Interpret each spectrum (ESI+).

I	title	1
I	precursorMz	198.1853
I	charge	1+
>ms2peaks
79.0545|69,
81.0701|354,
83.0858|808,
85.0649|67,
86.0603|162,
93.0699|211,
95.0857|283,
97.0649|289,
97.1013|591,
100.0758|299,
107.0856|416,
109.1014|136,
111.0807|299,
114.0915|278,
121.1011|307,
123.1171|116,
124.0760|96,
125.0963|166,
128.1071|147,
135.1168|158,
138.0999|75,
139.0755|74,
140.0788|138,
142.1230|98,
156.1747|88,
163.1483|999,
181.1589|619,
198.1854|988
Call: Main product ions: 181.1589 C12H21O+, 163.1483 C12H19+, 97.1013 C7H13+, 83.0858 C6H11+. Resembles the [M+H-H2O]+ spectrum of 3-hydroxylauric acid (CCCCCCCCCC(O)CC(=O)O, m/z 199.1693); the precursor differs by +HN -O. That gives C12H24NO+. Probably O replaced by NH (such as acid to amide); the site is not known. Retention 6.6 min.

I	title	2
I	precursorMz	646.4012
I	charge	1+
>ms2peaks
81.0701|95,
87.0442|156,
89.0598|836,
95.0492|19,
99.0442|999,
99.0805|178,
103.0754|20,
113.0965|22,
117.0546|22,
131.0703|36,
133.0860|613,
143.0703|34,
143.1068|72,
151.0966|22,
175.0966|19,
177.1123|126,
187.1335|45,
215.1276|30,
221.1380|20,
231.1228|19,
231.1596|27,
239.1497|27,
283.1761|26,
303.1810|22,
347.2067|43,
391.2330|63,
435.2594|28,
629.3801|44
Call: Fragment formulas: 99.0805 C6H11O+, 99.0442 C5H7O2+, 89.0598 C4H9O2+. Ion C29H60NO14+, likely [M+NH4]+ of C29H56O14; structure open. Class: Carboxylic acids and derivatives. (p = 0.98). Retention 6.6 min.
Structure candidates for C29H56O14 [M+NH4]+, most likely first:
C#CCOCCOCCOCCOCCOCCOCCOCCOCCOCCOCCOCCOCCOCCO, p=21%
something else, p=79%

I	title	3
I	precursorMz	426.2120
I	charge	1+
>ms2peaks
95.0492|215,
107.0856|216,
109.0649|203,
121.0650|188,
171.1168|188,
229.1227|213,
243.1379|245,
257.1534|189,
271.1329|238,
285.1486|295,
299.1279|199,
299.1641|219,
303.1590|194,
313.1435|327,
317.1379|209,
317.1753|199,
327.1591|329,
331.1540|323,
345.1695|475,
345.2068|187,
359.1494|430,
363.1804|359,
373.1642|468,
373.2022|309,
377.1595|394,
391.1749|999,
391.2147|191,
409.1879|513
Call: Fragments: 391.1749 C21H27O7+, 373.1642 C21H25O6+, 345.1695 C20H25O5+. Ion C21H32NO8+, likely [M+NH4]+ of C21H28O8; structure open. (p = 0.94). Retention 6.6 min.

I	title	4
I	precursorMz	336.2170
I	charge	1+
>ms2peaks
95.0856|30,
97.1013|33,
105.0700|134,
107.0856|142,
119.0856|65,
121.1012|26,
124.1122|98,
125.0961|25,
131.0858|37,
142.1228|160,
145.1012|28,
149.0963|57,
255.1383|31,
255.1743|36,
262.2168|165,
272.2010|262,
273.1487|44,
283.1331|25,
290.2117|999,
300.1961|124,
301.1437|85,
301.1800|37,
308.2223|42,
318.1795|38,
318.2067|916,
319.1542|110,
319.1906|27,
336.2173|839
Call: Assigned ions: 318.2067 C19H28NO3+, 290.2117 C18H28NO2+, 272.2010 C18H26NO+, 262.2168 C17H28NO+. Composition C19H30NO4+; not identified further. (p = 1.00). Retention 6.6 min.

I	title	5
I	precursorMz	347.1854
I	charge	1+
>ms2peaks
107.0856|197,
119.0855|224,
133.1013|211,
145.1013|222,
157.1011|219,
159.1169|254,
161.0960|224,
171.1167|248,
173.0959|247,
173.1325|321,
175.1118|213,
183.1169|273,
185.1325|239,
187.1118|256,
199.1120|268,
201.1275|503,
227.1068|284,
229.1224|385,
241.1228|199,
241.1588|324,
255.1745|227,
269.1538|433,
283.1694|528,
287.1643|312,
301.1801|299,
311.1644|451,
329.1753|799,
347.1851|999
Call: Main product ions: 329.1753 C20H25O4+, 311.1644 C20H23O3+, 283.1694 C19H23O2+, 269.1538 C18H21O2+, 229.1224 C15H17O2+, 201.1275 C14H17O+. Composition C20H27O5+; not identified further. (p = 1.00). Retention 6.7 min.

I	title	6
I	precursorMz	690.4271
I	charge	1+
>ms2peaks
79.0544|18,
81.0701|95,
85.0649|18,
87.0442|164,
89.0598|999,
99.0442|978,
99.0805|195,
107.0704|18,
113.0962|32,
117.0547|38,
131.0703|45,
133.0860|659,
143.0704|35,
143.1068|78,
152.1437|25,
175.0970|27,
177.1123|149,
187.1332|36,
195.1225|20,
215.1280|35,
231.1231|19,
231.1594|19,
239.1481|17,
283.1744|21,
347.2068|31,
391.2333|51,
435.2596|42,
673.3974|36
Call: Fragments: 177.1123 C8H17O4+, 99.0805 C6H11O+, 99.0442 C5H7O2+, 89.0598 C4H9O2+, 87.0442 C4H7O2+, 81.0701 C6H9+. Ion C31H64NO15+, likely [M+NH4]+ of C31H60O15; structure open. Class: Organooxygen compounds. (p = 0.98). Retention 6.7 min.
Structure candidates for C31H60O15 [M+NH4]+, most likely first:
C#CCOCCOCCOCCOCCOCCOCCOCCOCCOCCOCCOCCOCCOCCOCCO, p=19%
C=CC(=O)OCCOCCOCCOCCOCCOCCOCCOCCOCCOCCOCCOCCOCCOCC, p=6%
something else, p=75%

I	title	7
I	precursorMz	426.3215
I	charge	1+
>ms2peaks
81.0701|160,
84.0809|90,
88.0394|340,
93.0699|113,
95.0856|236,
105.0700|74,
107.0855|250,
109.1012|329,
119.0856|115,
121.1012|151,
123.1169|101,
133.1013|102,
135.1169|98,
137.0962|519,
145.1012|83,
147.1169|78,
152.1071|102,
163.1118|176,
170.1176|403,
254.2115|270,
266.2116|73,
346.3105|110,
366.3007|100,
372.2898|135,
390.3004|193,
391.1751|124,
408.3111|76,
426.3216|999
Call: Peaks explained: 170.1176 C9H16NO2+, 137.0962 C9H13O+. Composition C24H44NO5+; not identified further. (p = 1.00). Retention 6.7 min.

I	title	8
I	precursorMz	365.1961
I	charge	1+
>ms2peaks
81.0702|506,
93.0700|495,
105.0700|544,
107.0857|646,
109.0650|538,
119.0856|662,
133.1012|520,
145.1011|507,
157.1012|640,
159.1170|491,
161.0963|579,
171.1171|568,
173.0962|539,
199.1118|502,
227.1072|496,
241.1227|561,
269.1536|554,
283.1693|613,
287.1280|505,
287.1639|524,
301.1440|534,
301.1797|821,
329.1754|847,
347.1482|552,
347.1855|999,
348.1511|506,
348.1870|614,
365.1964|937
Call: Main product ions: 347.1855 C20H27O5+, 329.1754 C20H25O4+, 301.1797 C19H25O3+. Ion C20H29O6+, likely [M+H]+ of C20H28O6; structure open. (p = 0.83). Retention 6.7 min.
Structure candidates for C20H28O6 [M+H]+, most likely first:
C=C1C(C(C)C)=CC2(O)C3(C)CC(=O)OC4(C(O)C(C)CCC34O)C12O, p=19%
Cinncassiol C2, CC(C)C1=CC(=O)C2(C)CC3(O)OC4(C(=O)C13C)C(O)C(C)CCC24O, p=3%
CC1C(=O)C23CC1CCC2C12COC(O)C1C(C)(C)C(O)CC2OC3=O, p=3%
something else, p=75%

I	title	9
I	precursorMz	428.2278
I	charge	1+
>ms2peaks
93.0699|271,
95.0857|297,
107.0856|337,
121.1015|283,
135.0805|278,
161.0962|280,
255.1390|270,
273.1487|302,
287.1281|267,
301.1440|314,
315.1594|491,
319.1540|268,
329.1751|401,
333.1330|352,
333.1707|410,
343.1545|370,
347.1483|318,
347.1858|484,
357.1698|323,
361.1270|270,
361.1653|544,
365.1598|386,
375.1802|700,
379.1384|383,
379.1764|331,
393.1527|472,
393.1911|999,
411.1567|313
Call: Peaks explained: 393.1911 C21H29O7+, 375.1802 C21H27O6+, 361.1653 C20H25O6+, 347.1858 C20H27O5+, 333.1707 C19H25O5+, 315.1594 C19H23O4+. Ion C21H34NO8+, likely [M+NH4]+ of C21H30O8; structure open. (p = 0.97). Retention 6.7 min.

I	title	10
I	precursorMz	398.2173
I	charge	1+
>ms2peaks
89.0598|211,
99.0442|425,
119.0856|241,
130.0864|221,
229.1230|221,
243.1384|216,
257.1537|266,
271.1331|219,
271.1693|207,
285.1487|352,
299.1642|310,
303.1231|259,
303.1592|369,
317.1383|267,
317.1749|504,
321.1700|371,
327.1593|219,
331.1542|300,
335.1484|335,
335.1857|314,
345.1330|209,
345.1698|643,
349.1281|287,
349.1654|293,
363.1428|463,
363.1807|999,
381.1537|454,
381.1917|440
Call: Main product ions: 363.1807 C20H27O6+, 345.1698 C20H25O5+, 317.1749 C19H25O4+. Composition C20H32NO7+; not identified further. (p = 1.00). Retention 6.7 min.

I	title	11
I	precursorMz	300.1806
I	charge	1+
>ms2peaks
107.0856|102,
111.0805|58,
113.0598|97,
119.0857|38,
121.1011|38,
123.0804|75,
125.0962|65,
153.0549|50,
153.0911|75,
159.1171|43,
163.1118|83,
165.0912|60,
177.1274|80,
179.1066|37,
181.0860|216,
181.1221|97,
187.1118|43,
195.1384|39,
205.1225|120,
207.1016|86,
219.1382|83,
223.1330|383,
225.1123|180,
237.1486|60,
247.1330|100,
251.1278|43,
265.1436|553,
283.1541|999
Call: Fragments: 283.1541 C15H23O5+, 265.1436 C15H21O4+. Ion C15H26NO5+, likely [M+NH4]+ of C15H22O5; structure open. (p = 0.99). Retention 6.8 min.

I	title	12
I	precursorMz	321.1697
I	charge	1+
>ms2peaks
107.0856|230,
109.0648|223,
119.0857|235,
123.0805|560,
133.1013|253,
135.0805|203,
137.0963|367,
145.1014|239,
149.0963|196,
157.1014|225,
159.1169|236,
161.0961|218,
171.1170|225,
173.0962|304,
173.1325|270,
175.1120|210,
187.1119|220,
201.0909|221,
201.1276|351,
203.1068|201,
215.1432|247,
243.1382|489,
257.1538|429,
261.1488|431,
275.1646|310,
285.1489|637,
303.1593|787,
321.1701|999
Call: Fragment formulas: 303.1593 C18H23O4+, 285.1489 C18H21O3+, 123.0805 C8H11O+. Composition C18H25O5+; not identified further. (p = 1.00). Retention 6.8 min.

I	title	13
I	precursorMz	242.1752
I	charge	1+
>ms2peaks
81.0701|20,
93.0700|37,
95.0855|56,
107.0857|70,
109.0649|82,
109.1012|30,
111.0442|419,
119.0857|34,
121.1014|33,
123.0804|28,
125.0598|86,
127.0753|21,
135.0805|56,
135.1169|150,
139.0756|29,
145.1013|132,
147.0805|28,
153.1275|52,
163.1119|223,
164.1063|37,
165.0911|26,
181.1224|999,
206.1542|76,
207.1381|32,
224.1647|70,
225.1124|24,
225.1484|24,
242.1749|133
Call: Fragment formulas: 181.1224 C11H17O2+, 163.1119 C11H15O+, 135.1169 C10H15+, 125.0598 C7H9O2+, 111.0442 C6H7O2+, 109.0649 C7H9O+. Composition C13H24NO3+; not identified further. (p = 1.00). Retention 6.8 min.

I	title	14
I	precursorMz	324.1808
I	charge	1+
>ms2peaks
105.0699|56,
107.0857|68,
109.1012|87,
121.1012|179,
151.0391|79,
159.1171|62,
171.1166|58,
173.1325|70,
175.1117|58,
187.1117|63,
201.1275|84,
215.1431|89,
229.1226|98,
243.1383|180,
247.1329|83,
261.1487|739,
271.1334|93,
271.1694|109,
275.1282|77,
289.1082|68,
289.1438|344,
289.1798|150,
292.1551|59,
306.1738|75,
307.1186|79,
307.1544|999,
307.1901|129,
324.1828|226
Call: Main product ions: 307.1544 C17H23O5+, 261.1487 C16H21O3+. Ion C17H26NO5+, likely [M+NH4]+ of C17H22O5; structure open. (p = 0.98). Retention 6.8 min.
Structure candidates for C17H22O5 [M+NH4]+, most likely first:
Tenulin, CC1CC2OC(=O)C3(C)C2C(OC3(C)O)C2(C)C(=O)C=CC12, p=13%
something else, p=87%

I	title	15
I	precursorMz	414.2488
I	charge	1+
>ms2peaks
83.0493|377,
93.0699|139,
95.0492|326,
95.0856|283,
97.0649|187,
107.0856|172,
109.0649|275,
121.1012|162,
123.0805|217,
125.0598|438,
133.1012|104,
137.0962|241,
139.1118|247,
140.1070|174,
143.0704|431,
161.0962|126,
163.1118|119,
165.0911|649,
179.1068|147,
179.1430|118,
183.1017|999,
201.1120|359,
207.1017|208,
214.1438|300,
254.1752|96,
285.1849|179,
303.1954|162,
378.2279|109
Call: Main product ions: 183.1017 C10H15O3+, 165.0911 C10H13O2+, 125.0598 C7H9O2+. Composition C21H36NO7+; not identified further. (p = 1.00). Retention 6.8 min.

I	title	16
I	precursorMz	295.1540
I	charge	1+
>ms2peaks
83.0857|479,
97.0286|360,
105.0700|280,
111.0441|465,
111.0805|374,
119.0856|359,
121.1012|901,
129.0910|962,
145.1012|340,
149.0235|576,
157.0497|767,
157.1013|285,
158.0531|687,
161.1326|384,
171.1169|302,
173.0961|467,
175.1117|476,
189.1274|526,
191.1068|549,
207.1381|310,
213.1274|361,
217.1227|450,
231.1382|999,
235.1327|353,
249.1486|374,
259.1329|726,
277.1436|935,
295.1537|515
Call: Peaks explained: 231.1382 C15H19O2+, 129.0910 C7H13O2+. Ion C16H23O5+, likely [M+H]+ of C16H22O5; structure open. (p = 0.92). Retention 6.8 min.

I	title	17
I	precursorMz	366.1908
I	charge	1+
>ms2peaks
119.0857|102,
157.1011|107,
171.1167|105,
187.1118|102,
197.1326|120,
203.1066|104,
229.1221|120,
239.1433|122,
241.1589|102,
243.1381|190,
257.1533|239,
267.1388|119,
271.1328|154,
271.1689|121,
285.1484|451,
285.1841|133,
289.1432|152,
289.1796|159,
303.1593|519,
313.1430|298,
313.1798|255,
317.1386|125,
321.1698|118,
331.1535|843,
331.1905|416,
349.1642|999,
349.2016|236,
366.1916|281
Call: Main product ions: 349.1642 C19H25O6+, 331.1535 C19H23O5+, 303.1593 C18H23O4+, 285.1484 C18H21O3+. Composition C19H28NO6+; not identified further. (p = 1.00). Retention 6.8 min.

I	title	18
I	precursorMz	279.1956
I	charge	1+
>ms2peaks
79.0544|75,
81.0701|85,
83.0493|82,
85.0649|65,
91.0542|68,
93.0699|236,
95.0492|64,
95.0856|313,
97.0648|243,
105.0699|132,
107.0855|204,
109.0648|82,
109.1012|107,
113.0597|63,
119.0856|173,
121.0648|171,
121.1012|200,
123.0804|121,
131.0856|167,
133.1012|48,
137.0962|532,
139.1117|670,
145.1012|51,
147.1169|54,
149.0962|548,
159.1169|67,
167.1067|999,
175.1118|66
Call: Fragment formulas: 167.1067 C10H15O2+, 139.1117 C9H15O+. Composition C17H27O3+; not identified further. (p = 0.99). Retention 6.8 min.

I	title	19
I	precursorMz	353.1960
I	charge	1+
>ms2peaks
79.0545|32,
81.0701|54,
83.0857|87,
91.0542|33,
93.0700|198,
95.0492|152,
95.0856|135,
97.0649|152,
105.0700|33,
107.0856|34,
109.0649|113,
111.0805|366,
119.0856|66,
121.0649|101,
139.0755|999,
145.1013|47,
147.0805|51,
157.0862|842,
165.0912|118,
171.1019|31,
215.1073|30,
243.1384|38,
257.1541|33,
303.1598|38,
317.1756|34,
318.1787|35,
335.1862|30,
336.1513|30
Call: Assigned ions: 157.0862 C8H13O3+, 139.0755 C8H11O2+. Composition C19H29O6+; not identified further. (p = 1.00). Retention 6.8 min.

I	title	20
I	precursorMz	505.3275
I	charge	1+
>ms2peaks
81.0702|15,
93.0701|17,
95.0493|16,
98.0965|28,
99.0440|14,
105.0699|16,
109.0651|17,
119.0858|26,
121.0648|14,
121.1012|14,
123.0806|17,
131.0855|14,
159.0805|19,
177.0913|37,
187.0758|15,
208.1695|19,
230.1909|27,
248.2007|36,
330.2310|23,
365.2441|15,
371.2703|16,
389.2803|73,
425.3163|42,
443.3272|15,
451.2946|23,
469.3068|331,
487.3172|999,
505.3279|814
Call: Fragment formulas: 487.3172 C28H43N2O5+, 469.3068 C28H41N2O4+, 389.2803 C23H37N2O3+. Composition C28H45N2O6+; not identified further. (p = 0.97). Retention 6.8 min.

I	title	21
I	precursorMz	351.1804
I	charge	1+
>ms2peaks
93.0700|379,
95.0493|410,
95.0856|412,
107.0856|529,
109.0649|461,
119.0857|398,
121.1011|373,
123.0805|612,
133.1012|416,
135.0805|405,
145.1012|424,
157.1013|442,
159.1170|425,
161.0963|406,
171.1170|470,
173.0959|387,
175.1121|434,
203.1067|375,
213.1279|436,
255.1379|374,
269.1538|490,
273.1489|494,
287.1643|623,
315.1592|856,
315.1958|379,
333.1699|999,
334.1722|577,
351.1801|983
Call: Fragments: 333.1699 C19H25O5+, 315.1592 C19H23O4+, 287.1643 C18H23O3+, 123.0805 C8H11O+. Composition C19H27O6+; not identified further. (p = 0.99). Retention 6.9 min.

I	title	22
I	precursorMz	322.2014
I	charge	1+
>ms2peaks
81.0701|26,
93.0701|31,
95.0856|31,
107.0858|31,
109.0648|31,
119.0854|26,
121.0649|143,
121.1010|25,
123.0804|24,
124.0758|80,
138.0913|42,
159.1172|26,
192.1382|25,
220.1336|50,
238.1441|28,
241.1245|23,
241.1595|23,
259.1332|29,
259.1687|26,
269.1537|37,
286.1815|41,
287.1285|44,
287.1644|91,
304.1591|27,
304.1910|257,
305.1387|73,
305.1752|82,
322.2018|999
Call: Fragments: 305.1752 C18H25O4+, 304.1910 C18H26NO3+, 287.1644 C18H23O3+, 121.0649 C8H9O+. Composition C18H28NO4+; not identified further. (p = 1.00). Retention 6.9 min.

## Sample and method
Source given for the study: Ocean Environmental Samples
Instrument: Q Exactive
Study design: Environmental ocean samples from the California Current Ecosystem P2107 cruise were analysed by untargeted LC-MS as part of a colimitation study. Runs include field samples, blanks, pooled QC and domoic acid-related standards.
Method: Q Exactive
Study: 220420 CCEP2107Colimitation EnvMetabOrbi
